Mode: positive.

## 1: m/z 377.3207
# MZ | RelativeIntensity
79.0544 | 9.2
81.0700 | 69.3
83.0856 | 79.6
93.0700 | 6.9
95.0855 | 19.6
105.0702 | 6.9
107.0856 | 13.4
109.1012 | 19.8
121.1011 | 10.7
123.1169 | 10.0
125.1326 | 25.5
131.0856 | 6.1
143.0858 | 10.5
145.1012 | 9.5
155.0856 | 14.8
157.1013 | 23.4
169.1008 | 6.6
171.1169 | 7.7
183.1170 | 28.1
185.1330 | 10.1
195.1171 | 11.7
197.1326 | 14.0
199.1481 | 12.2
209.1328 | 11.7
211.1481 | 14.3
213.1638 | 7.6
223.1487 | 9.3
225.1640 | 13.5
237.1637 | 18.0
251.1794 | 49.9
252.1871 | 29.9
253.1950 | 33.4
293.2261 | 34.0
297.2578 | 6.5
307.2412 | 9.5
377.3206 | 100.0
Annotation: The ion is C28H41+. Class: Steroids and steroid derivatives. Retention time: 823 s.
Candidates, with the chance of each: CC(C)C(C)C=CC(C)C1CCC2C3=CC=C4C=CCCC4(C)C3=CCC21C as [M+H]+ 0.10; 1alpha-hydroxyvitamin D2, C=C1C(=CC=C2CCCC3(C)C2CCC3C(C)C=CC(C)C(C)C)CC(O)CC1O as [M+H-2H2O]+ 0.03; not listed 0.87
Peak formulas, by exact mass: 79.0544: C6H7+; 81.0700: C6H9+; 83.0856: C6H11+; 93.0700: C7H9+; 95.0855: C7H11+; 105.0702: C8H9+; 107.0856: C8H11+; 109.1012: C8H13+; 121.1011: C9H13+; 123.1169: C9H15+; 125.1326: C9H17+; 131.0856: C10H11+; 143.0858: C11H11+; 145.1012: C11H13+; 155.0856: C12H11+; 157.1013: C12H13+; 169.1008: C13H13+; 171.1169: C13H15+; 183.1170: C14H15+; 185.1330: C14H17+; 195.1171: C15H15+; 197.1326: C15H17+; 199.1481: C15H19+; 209.1328: C16H17+; 211.1481: C16H19+; 213.1638: C16H21+; 223.1487: C17H19+; 225.1640: C17H21+; 237.1637: C18H21+; 251.1794: C19H23+; 252.1871: C19H24+•; 253.1950: C19H25+; 293.2261: C22H29+; 297.2578: C22H33+; 307.2412: C23H31+; 377.3206: precursor

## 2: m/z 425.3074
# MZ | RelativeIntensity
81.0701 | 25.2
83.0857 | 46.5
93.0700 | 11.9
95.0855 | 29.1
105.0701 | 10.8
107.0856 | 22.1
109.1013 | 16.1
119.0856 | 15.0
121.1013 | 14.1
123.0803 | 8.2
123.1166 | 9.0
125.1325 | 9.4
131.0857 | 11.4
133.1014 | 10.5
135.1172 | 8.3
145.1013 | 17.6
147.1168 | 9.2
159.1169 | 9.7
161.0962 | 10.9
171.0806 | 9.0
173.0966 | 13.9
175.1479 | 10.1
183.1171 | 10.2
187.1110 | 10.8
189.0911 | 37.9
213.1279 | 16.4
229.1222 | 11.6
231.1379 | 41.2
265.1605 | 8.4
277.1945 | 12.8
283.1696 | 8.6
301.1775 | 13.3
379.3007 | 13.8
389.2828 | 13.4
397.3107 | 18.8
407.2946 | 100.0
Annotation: The ion is C28H41O3+. Retention time: 828 s.
Peak formulas, by exact mass: 81.0701: C6H9+; 83.0857: C6H11+; 93.0700: C7H9+; 95.0855: C7H11+; 105.0701: C8H9+; 107.0856: C8H11+; 109.1013: C8H13+; 119.0856: C9H11+; 121.1013: C9H13+; 123.0803: C8H11O+; 123.1166: C9H15+; 125.1325: C9H17+; 131.0857: C10H11+; 133.1014: C10H13+; 135.1172: C10H15+; 145.1013: C11H13+; 147.1168: C11H15+; 159.1169: C12H15+; 161.0962: C11H13O+; 171.0806: C12H11O+; 173.0966: C12H13O+; 175.1479: C13H19+; 183.1171: C14H15+; 187.1110: C13H15O+; 189.0911: C12H13O2+; 213.1279: C15H17O+; 229.1222: C15H17O2+; 231.1379: C15H19O2+; 277.1945: C21H25+; 283.1696: C19H23O2+; 379.3007: C27H39O+; 389.2828: C28H37O+; 397.3107: C27H41O2+; 407.2946: C28H39O2+

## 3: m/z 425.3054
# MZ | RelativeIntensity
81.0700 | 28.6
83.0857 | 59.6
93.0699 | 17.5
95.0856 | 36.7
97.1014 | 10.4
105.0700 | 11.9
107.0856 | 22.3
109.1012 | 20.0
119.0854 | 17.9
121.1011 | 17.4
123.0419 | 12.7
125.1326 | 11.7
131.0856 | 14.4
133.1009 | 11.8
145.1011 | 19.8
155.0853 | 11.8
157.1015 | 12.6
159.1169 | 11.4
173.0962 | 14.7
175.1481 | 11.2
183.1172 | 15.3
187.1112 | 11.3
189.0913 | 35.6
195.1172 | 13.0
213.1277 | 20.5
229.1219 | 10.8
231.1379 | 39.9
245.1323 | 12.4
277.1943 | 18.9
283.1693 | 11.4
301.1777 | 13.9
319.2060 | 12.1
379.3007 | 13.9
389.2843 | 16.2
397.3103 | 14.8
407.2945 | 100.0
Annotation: The ion is C28H41O3+. Retention time: 828 s.
Peak formulas, by exact mass: 81.0700: C6H9+; 83.0857: C6H11+; 93.0699: C7H9+; 95.0856: C7H11+; 97.1014: C7H13+; 105.0700: C8H9+; 107.0856: C8H11+; 109.1012: C8H13+; 119.0854: C9H11+; 121.1011: C9H13+; 125.1326: C9H17+; 131.0856: C10H11+; 133.1009: C10H13+; 145.1011: C11H13+; 155.0853: C12H11+; 157.1015: C12H13+; 159.1169: C12H15+; 173.0962: C12H13O+; 175.1481: C13H19+; 183.1172: C14H15+; 187.1112: C13H15O+; 189.0913: C12H13O2+; 195.1172: C15H15+; 213.1277: C15H17O+; 229.1219: C15H17O2+; 231.1379: C15H19O2+; 277.1943: C21H25+; 283.1693: C19H23O2+; 379.3007: C27H39O+; 389.2843: C28H37O+; 397.3103: C27H41O2+; 407.2945: C28H39O2+

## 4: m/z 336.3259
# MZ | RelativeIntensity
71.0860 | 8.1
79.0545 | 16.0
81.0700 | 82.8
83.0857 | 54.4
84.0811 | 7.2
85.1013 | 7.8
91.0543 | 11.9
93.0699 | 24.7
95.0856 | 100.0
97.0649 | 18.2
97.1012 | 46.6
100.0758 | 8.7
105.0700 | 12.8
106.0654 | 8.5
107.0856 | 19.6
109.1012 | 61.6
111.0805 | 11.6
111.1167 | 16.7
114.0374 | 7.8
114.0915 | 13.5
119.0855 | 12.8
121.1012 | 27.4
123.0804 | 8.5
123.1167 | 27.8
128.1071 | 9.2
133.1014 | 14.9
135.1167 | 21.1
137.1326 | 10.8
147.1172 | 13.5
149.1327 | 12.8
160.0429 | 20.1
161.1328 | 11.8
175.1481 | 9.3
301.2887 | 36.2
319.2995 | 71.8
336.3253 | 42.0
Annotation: C22H42NO+; most likely C22H41NO as [M+H]+. No structure assigned. Retention time: 829 s.
Peak formulas, by exact mass: 71.0860: C5H11+; 79.0545: C6H7+; 81.0700: C6H9+; 83.0857: C6H11+; 84.0811: C5H10N+; 85.1013: C6H13+; 91.0543: C7H7+; 93.0699: C7H9+; 95.0856: C7H11+; 97.0649: C6H9O+; 97.1012: C7H13+; 100.0758: C5H10NO+; 105.0700: C8H9+; 106.0654: C7H8N+; 107.0856: C8H11+; 109.1012: C8H13+; 111.0805: C7H11O+; 111.1167: C8H15+; 114.0915: C6H12NO+; 119.0855: C9H11+; 121.1012: C9H13+; 123.0804: C8H11O+; 123.1167: C9H15+; 128.1071: C7H14NO+; 133.1014: C10H13+; 135.1167: C10H15+; 137.1326: C10H17+; 147.1172: C11H15+; 149.1327: C11H17+; 161.1328: C12H17+; 175.1481: C13H19+; 301.2887: C22H37+; 319.2995: C22H39O+; 336.3253: precursor

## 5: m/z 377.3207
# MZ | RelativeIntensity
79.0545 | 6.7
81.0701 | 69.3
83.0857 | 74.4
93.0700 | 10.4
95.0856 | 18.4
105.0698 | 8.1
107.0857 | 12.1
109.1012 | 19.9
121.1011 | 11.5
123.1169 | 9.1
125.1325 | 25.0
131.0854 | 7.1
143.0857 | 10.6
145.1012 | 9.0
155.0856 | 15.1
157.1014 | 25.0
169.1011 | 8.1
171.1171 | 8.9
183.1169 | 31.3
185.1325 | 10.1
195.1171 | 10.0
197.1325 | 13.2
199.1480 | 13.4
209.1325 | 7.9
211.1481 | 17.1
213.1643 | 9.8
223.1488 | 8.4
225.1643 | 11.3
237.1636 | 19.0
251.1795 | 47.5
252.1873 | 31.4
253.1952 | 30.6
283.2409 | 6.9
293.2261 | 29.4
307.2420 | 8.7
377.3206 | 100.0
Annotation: The ion is C28H41+. Class: Steroids and steroid derivatives. Retention time: 832 s.
Candidates, with the chance of each: CC(C)C(C)C=CC(C)C1CCC2C3=CC=C4C=CCCC4(C)C3=CCC21C as [M+H]+ 0.10; 1alpha-hydroxyvitamin D2, C=C1C(=CC=C2CCCC3(C)C2CCC3C(C)C=CC(C)C(C)C)CC(O)CC1O as [M+H-2H2O]+ 0.03; not listed 0.87
Peak formulas, by exact mass: 79.0545: C6H7+; 81.0701: C6H9+; 83.0857: C6H11+; 93.0700: C7H9+; 95.0856: C7H11+; 105.0698: C8H9+; 107.0857: C8H11+; 109.1012: C8H13+; 121.1011: C9H13+; 123.1169: C9H15+; 125.1325: C9H17+; 131.0854: C10H11+; 143.0857: C11H11+; 145.1012: C11H13+; 155.0856: C12H11+; 157.1014: C12H13+; 169.1011: C13H13+; 171.1171: C13H15+; 183.1169: C14H15+; 185.1325: C14H17+; 195.1171: C15H15+; 197.1325: C15H17+; 199.1480: C15H19+; 209.1325: C16H17+; 211.1481: C16H19+; 213.1643: C16H21+; 223.1488: C17H19+; 225.1643: C17H21+; 237.1636: C18H21+; 251.1795: C19H23+; 252.1873: C19H24+•; 253.1952: C19H25+; 283.2409: C21H31+; 293.2261: C22H29+; 307.2420: C23H31+; 377.3206: precursor

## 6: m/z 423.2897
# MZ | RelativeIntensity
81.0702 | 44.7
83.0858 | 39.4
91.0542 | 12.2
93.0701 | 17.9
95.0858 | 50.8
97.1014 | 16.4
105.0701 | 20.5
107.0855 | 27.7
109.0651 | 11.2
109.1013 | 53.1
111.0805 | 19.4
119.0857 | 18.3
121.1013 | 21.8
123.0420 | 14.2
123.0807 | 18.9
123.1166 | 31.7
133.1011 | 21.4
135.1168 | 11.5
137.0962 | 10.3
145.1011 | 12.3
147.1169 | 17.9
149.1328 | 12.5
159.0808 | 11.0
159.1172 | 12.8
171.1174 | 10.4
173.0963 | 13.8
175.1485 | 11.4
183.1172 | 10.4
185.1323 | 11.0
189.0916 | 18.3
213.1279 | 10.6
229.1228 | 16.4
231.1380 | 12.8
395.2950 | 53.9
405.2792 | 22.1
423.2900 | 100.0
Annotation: The ion is C28H39O3+. Retention time: 835 s.
Peak formulas, by exact mass: 81.0702: C6H9+; 83.0858: C6H11+; 91.0542: C7H7+; 93.0701: C7H9+; 95.0858: C7H11+; 97.1014: C7H13+; 105.0701: C8H9+; 107.0855: C8H11+; 109.0651: C7H9O+; 109.1013: C8H13+; 111.0805: C7H11O+; 119.0857: C9H11+; 121.1013: C9H13+; 123.0807: C8H11O+; 123.1166: C9H15+; 133.1011: C10H13+; 135.1168: C10H15+; 137.0962: C9H13O+; 145.1011: C11H13+; 147.1169: C11H15+; 149.1328: C11H17+; 159.0808: C11H11O+; 159.1172: C12H15+; 171.1174: C13H15+; 173.0963: C12H13O+; 175.1485: C13H19+; 183.1172: C14H15+; 185.1323: C14H17+; 189.0916: C12H13O2+; 213.1279: C15H17O+; 229.1228: C15H17O2+; 231.1380: C15H19O2+; 395.2950: C27H39O2+; 405.2792: C28H37O2+; 423.2900: precursor

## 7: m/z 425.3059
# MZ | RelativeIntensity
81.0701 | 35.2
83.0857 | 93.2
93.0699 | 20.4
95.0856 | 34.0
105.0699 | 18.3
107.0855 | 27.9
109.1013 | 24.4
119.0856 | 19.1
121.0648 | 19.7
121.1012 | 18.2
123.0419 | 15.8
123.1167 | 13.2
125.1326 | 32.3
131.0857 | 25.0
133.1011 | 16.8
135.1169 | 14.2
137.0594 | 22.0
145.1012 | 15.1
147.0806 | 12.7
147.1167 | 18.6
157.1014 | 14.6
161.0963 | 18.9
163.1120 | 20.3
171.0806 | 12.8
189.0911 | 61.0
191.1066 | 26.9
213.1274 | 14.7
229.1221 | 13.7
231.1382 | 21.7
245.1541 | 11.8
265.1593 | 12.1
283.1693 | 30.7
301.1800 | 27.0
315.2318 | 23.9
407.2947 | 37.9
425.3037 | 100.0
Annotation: The ion is C28H41O3+. Retention time: 837 s.
Peak formulas, by exact mass: 81.0701: C6H9+; 83.0857: C6H11+; 93.0699: C7H9+; 95.0856: C7H11+; 105.0699: C8H9+; 107.0855: C8H11+; 109.1013: C8H13+; 119.0856: C9H11+; 121.0648: C8H9O+; 121.1012: C9H13+; 123.1167: C9H15+; 125.1326: C9H17+; 131.0857: C10H11+; 133.1011: C10H13+; 135.1169: C10H15+; 137.0594: C8H9O2+; 145.1012: C11H13+; 147.0806: C10H11O+; 147.1167: C11H15+; 157.1014: C12H13+; 161.0963: C11H13O+; 163.1120: C11H15O+; 171.0806: C12H11O+; 189.0911: C12H13O2+; 191.1066: C12H15O2+; 213.1274: C15H17O+; 229.1221: C15H17O2+; 231.1382: C15H19O2+; 245.1541: C16H21O2+; 265.1593: C19H21O+; 283.1693: C19H23O2+; 301.1800: C19H25O3+; 315.2318: C21H31O2+; 407.2947: C28H39O2+; 425.3037: precursor

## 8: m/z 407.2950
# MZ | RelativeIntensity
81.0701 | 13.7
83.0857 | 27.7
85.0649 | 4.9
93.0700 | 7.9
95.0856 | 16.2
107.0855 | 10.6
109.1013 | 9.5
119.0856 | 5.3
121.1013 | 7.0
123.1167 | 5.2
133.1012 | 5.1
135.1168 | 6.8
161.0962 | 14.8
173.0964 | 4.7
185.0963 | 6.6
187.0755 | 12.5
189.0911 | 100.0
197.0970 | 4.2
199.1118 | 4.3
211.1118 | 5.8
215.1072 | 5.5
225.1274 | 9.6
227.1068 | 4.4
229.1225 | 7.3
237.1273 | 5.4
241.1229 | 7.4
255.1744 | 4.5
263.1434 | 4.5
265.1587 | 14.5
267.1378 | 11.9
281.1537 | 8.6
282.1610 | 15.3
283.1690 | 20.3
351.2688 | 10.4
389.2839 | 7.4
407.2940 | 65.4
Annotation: The ion is C28H39O2+. Retention time: 838 s.
Peak formulas, by exact mass: 81.0701: C6H9+; 83.0857: C6H11+; 85.0649: C5H9O+; 93.0700: C7H9+; 95.0856: C7H11+; 107.0855: C8H11+; 109.1013: C8H13+; 119.0856: C9H11+; 121.1013: C9H13+; 123.1167: C9H15+; 133.1012: C10H13+; 135.1168: C10H15+; 161.0962: C11H13O+; 173.0964: C12H13O+; 185.0963: C13H13O+; 187.0755: C12H11O2+; 189.0911: C12H13O2+; 197.0970: C14H13O+; 199.1118: C14H15O+; 211.1118: C15H15O+; 215.1072: C14H15O2+; 225.1274: C16H17O+; 227.1068: C15H15O2+; 229.1225: C15H17O2+; 237.1273: C17H17O+; 241.1229: C16H17O2+; 255.1744: C18H23O+; 263.1434: C19H19O+; 265.1587: C19H21O+; 267.1378: C18H19O2+; 281.1537: C19H21O2+; 282.1610: C19H22O2+•; 283.1690: C19H23O2+; 351.2688: C25H35O+; 389.2839: C28H37O+; 407.2940: precursor

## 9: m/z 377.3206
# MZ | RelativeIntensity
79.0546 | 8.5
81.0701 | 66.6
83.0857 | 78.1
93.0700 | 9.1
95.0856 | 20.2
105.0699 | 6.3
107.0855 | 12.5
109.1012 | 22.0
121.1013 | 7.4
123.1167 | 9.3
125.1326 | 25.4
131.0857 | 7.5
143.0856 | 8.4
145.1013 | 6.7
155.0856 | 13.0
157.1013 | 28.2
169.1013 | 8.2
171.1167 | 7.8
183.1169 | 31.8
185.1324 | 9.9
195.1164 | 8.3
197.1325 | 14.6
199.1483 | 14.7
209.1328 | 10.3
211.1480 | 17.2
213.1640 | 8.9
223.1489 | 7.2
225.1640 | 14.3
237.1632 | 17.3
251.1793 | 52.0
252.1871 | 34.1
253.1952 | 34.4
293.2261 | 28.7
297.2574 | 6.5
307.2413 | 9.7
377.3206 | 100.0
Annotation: The ion is C28H41+. Class: Steroids and steroid derivatives. Retention time: 841 s.
Candidates, with the chance of each: CC(C)C(C)C=CC(C)C1CCC2C3=CC=C4C=CCCC4(C)C3=CCC21C as [M+H]+ 0.10; 1alpha-hydroxyvitamin D2, C=C1C(=CC=C2CCCC3(C)C2CCC3C(C)C=CC(C)C(C)C)CC(O)CC1O as [M+H-2H2O]+ 0.03; not listed 0.87
Peak formulas, by exact mass: 79.0546: C6H7+; 81.0701: C6H9+; 83.0857: C6H11+; 93.0700: C7H9+; 95.0856: C7H11+; 105.0699: C8H9+; 107.0855: C8H11+; 109.1012: C8H13+; 121.1013: C9H13+; 123.1167: C9H15+; 125.1326: C9H17+; 131.0857: C10H11+; 143.0856: C11H11+; 145.1013: C11H13+; 155.0856: C12H11+; 157.1013: C12H13+; 169.1013: C13H13+; 171.1167: C13H15+; 183.1169: C14H15+; 185.1324: C14H17+; 195.1164: C15H15+; 197.1325: C15H17+; 199.1483: C15H19+; 209.1328: C16H17+; 211.1480: C16H19+; 213.1640: C16H21+; 223.1489: C17H19+; 225.1640: C17H21+; 237.1632: C18H21+; 251.1793: C19H23+; 252.1871: C19H24+•; 253.1952: C19H25+; 293.2261: C22H29+; 297.2574: C22H33+; 307.2413: C23H31+; 377.3206: precursor

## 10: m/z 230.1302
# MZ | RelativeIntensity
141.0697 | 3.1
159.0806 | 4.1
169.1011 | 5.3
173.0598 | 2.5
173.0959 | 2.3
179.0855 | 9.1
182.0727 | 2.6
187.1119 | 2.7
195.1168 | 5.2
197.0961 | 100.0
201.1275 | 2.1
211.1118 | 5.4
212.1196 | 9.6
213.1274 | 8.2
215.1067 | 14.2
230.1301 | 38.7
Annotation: No annotation. Retention time: 842 s.

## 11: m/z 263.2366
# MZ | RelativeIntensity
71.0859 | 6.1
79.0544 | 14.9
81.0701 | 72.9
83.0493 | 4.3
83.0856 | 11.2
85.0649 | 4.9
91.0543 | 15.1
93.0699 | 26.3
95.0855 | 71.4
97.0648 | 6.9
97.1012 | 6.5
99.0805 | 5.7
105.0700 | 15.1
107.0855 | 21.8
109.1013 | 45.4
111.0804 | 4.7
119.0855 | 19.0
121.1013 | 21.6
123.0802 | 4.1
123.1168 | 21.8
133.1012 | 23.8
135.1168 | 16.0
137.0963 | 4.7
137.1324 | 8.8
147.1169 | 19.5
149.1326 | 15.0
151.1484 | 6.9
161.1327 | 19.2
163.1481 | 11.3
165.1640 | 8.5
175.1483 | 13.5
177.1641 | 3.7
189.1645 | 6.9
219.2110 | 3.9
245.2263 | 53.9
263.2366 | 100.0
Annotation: The ion is C18H31O+. Class: Fatty Acyls. Retention time: 847 s.
Peak formulas, by exact mass: 71.0859: C5H11+; 79.0544: C6H7+; 81.0701: C6H9+; 83.0493: C5H7O+; 83.0856: C6H11+; 85.0649: C5H9O+; 91.0543: C7H7+; 93.0699: C7H9+; 95.0855: C7H11+; 97.0648: C6H9O+; 97.1012: C7H13+; 99.0805: C6H11O+; 105.0700: C8H9+; 107.0855: C8H11+; 109.1013: C8H13+; 111.0804: C7H11O+; 119.0855: C9H11+; 121.1013: C9H13+; 123.0802: C8H11O+; 123.1168: C9H15+; 133.1012: C10H13+; 135.1168: C10H15+; 137.0963: C9H13O+; 137.1324: C10H17+; 147.1169: C11H15+; 149.1326: C11H17+; 151.1484: C11H19+; 161.1327: C12H17+; 163.1481: C12H19+; 165.1640: C12H21+; 175.1483: C13H19+; 177.1641: C13H21+; 189.1645: C14H21+; 219.2110: C16H27+; 245.2263: C18H29+; 263.2366: precursor

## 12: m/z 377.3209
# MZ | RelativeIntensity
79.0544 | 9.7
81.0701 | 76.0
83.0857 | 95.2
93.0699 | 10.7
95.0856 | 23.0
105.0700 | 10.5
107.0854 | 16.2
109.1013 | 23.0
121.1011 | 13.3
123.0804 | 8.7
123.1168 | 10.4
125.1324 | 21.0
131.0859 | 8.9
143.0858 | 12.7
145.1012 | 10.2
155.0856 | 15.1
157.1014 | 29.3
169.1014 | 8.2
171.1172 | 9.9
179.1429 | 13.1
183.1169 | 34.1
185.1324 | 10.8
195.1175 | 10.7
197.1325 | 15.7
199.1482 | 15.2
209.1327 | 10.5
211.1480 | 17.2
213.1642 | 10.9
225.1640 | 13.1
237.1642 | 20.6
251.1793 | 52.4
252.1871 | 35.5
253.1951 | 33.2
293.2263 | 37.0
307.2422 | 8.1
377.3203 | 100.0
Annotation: The ion is C28H41+. Class: Steroids and steroid derivatives. Retention time: 850 s.
Candidates, with the chance of each: CC(C)C(C)C=CC(C)C1CCC2C3=CC=C4C=CCCC4(C)C3=CCC21C as [M+H]+ 0.10; 1alpha-hydroxyvitamin D2, C=C1C(=CC=C2CCCC3(C)C2CCC3C(C)C=CC(C)C(C)C)CC(O)CC1O as [M+H-2H2O]+ 0.03; not listed 0.87
Peak formulas, by exact mass: 79.0544: C6H7+; 81.0701: C6H9+; 83.0857: C6H11+; 93.0699: C7H9+; 95.0856: C7H11+; 105.0700: C8H9+; 107.0854: C8H11+; 109.1013: C8H13+; 121.1011: C9H13+; 123.1168: C9H15+; 125.1324: C9H17+; 131.0859: C10H11+; 143.0858: C11H11+; 145.1012: C11H13+; 155.0856: C12H11+; 157.1014: C12H13+; 169.1014: C13H13+; 171.1172: C13H15+; 183.1169: C14H15+; 185.1324: C14H17+; 195.1175: C15H15+; 197.1325: C15H17+; 199.1482: C15H19+; 209.1327: C16H17+; 211.1480: C16H19+; 213.1642: C16H21+; 225.1640: C17H21+; 237.1642: C18H21+; 251.1793: C19H23+; 252.1871: C19H24+•; 253.1951: C19H25+; 293.2263: C22H29+; 307.2422: C23H31+; 377.3203: precursor

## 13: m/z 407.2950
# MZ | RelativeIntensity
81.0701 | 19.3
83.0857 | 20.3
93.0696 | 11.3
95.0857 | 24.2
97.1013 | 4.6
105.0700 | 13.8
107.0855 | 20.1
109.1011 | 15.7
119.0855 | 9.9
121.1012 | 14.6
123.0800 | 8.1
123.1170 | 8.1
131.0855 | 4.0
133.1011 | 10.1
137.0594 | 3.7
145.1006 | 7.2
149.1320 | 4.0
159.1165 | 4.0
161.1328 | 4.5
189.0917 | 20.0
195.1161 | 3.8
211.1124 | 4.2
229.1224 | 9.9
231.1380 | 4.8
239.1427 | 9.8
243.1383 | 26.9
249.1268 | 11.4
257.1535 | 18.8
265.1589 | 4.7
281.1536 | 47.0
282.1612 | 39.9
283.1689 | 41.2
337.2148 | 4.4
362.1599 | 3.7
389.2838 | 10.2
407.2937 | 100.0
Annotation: The ion is C28H39O2+. Retention time: 856 s.
Peak formulas, by exact mass: 81.0701: C6H9+; 83.0857: C6H11+; 93.0696: C7H9+; 95.0857: C7H11+; 97.1013: C7H13+; 105.0700: C8H9+; 107.0855: C8H11+; 109.1011: C8H13+; 119.0855: C9H11+; 121.1012: C9H13+; 123.0800: C8H11O+; 123.1170: C9H15+; 131.0855: C10H11+; 133.1011: C10H13+; 137.0594: C8H9O2+; 145.1006: C11H13+; 149.1320: C11H17+; 159.1165: C12H15+; 161.1328: C12H17+; 189.0917: C12H13O2+; 195.1161: C15H15+; 211.1124: C15H15O+; 229.1224: C15H17O2+; 231.1380: C15H19O2+; 239.1427: C17H19O+; 243.1383: C16H19O2+; 249.1268: C18H17O+; 257.1535: C17H21O2+; 265.1589: C19H21O+; 281.1536: C19H21O2+; 282.1612: C19H22O2+•; 283.1689: C19H23O2+; 337.2148: C23H29O2+; 389.2838: C28H37O+; 407.2937: precursor

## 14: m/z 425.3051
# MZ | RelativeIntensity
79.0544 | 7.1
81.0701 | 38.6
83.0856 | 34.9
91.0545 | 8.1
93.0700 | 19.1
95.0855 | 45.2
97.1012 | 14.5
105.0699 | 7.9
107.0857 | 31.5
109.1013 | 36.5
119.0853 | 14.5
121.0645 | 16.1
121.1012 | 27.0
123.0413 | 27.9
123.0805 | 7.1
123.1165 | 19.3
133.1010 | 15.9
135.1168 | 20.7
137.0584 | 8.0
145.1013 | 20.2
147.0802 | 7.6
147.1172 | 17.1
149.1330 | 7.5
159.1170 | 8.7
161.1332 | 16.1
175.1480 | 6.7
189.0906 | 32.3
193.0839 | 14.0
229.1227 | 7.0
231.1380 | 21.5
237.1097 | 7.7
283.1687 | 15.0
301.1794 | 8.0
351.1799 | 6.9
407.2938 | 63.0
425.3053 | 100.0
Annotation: The ion is C28H41O3+. Retention time: 857 s.
Peak formulas, by exact mass: 79.0544: C6H7+; 81.0701: C6H9+; 83.0856: C6H11+; 91.0545: C7H7+; 93.0700: C7H9+; 95.0855: C7H11+; 97.1012: C7H13+; 105.0699: C8H9+; 107.0857: C8H11+; 109.1013: C8H13+; 119.0853: C9H11+; 121.0645: C8H9O+; 121.1012: C9H13+; 123.0805: C8H11O+; 123.1165: C9H15+; 133.1010: C10H13+; 135.1168: C10H15+; 145.1013: C11H13+; 147.0802: C10H11O+; 147.1172: C11H15+; 149.1330: C11H17+; 159.1170: C12H15+; 161.1332: C12H17+; 175.1480: C13H19+; 189.0906: C12H13O2+; 229.1227: C15H17O2+; 231.1380: C15H19O2+; 283.1687: C19H23O2+; 301.1794: C19H25O3+; 407.2938: C28H39O2+; 425.3053: precursor

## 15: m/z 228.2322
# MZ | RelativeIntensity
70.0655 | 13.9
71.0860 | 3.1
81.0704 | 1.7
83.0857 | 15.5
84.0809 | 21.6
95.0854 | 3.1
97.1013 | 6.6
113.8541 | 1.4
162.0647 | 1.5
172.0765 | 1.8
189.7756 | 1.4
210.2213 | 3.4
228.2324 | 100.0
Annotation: C14H30NO+; most likely C14H29NO as [M+H]+. No structure assigned. Retention time: 859 s.
Candidates for C14H29NO [M+H]+, with the chance of each: N-tetradecylidenehydroxylamine, CCCCCCCCCCCCCC=NO 0.15; not listed 0.85
Peak formulas, by exact mass: 70.0655: C4H8N+; 71.0860: C5H11+; 81.0704: C6H9+; 83.0857: C6H11+; 84.0809: C5H10N+; 95.0854: C7H11+; 97.1013: C7H13+; 210.2213: C14H28N+; 228.2324: precursor

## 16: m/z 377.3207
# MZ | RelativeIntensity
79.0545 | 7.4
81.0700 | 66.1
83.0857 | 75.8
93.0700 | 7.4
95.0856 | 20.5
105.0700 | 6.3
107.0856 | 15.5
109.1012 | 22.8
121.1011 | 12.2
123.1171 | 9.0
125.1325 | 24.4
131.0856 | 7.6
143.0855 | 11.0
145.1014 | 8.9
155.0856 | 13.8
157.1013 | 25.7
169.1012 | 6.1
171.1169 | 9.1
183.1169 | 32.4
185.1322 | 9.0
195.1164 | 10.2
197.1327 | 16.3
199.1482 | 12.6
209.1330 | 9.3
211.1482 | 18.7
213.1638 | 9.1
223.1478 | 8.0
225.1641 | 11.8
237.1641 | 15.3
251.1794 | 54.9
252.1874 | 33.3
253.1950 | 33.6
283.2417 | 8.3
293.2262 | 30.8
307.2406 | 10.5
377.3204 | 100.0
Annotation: The ion is C28H41+. Class: Steroids and steroid derivatives. Retention time: 860 s.
Candidates, with the chance of each: CC(C)C(C)C=CC(C)C1CCC2C3=CC=C4C=CCCC4(C)C3=CCC21C as [M+H]+ 0.10; 1alpha-hydroxyvitamin D2, C=C1C(=CC=C2CCCC3(C)C2CCC3C(C)C=CC(C)C(C)C)CC(O)CC1O as [M+H-2H2O]+ 0.03; not listed 0.87
Peak formulas, by exact mass: 79.0545: C6H7+; 81.0700: C6H9+; 83.0857: C6H11+; 93.0700: C7H9+; 95.0856: C7H11+; 105.0700: C8H9+; 107.0856: C8H11+; 109.1012: C8H13+; 121.1011: C9H13+; 123.1171: C9H15+; 125.1325: C9H17+; 131.0856: C10H11+; 143.0855: C11H11+; 145.1014: C11H13+; 155.0856: C12H11+; 157.1013: C12H13+; 169.1012: C13H13+; 171.1169: C13H15+; 183.1169: C14H15+; 185.1322: C14H17+; 195.1164: C15H15+; 197.1327: C15H17+; 199.1482: C15H19+; 209.1330: C16H17+; 211.1482: C16H19+; 213.1638: C16H21+; 223.1478: C17H19+; 225.1641: C17H21+; 237.1641: C18H21+; 251.1794: C19H23+; 252.1874: C19H24+•; 253.1950: C19H25+; 283.2417: C21H31+; 293.2262: C22H29+; 377.3204: precursor

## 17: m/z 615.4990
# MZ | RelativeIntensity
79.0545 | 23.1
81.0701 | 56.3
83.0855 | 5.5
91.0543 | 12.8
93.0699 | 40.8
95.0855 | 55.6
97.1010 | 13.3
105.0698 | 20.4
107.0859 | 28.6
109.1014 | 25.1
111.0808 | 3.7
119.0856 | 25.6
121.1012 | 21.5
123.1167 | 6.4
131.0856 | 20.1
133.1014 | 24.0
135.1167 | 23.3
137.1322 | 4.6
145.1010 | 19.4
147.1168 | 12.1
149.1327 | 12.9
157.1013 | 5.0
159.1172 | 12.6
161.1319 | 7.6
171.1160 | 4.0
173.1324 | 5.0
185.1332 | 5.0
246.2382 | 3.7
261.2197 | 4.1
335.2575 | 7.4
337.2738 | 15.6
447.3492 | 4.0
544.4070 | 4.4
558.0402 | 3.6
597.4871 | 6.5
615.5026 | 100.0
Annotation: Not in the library, but it fragments like DG 36:6 offset by +2.0157 = +H2. Ion C39H67O5+, neutral C39H66O5. Reads as two more hydrogens (a reduced form). Treat the relationship as a lead only. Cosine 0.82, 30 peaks. Retention time: 863 s.
Peak formulas, by exact mass: 79.0545: C6H7+; 81.0701: C6H9+; 83.0855: C6H11+; 91.0543: C7H7+; 93.0699: C7H9+; 95.0855: C7H11+; 97.1010: C7H13+; 105.0698: C8H9+; 107.0859: C8H11+; 109.1014: C8H13+; 119.0856: C9H11+; 121.1012: C9H13+; 123.1167: C9H15+; 131.0856: C10H11+; 133.1014: C10H13+; 135.1167: C10H15+; 137.1322: C10H17+; 145.1010: C11H13+; 147.1168: C11H15+; 149.1327: C11H17+; 157.1013: C12H13+; 159.1172: C12H15+; 161.1319: C12H17+; 171.1160: C13H15+; 173.1324: C13H17+; 185.1332: C14H17+; 335.2575: C21H35O3+; 337.2738: C21H37O3+; 615.5026: precursor

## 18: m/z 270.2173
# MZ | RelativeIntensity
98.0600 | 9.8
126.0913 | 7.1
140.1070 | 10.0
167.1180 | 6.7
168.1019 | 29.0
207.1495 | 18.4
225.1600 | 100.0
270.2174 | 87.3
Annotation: C14H28N3O2+; most likely C14H27N3O2 as [M+H]+. No structure assigned. Retention time: 865 s.
Peak formulas, by exact mass: 98.0600: C5H8NO+; 126.0913: C7H12NO+; 140.1070: C8H14NO+; 167.1180: C9H15N2O+; 168.1019: C9H14NO2+; 207.1495: C12H19N2O+; 225.1600: C12H21N2O2+; 270.2174: precursor

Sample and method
Organism or sample type: Ampelomyces
MS platform: Q Exactive
Extract: methanol-water (1:1)
Material: fungal Mycelia
Time: 1 month
Method: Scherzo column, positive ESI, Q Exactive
Dataset: Tomato Endophyte Positive Mode
Keywords: Tomato, Endophyte
